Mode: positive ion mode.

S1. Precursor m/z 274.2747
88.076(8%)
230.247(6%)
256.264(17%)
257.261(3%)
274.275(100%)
C16H36NO2+; most likely C16H35NO2 as [M+H]+. No structure assigned. RT = 271 s.
Peaks:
88.076 C4H10NO+
230.247 C14H32NO+ loss of C2H4O
256.264 C16H34NO+ loss of H2O
274.275 C16H36NO2+ (precursor)
Chance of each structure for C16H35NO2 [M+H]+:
44% Lauryldiethanolamine, CCCCCCCCCCCCN(CCO)CCO
56% other

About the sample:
Instrument: maXis
Method: positive polarity, maXis Q-TOF
Run type: blank
Dataset: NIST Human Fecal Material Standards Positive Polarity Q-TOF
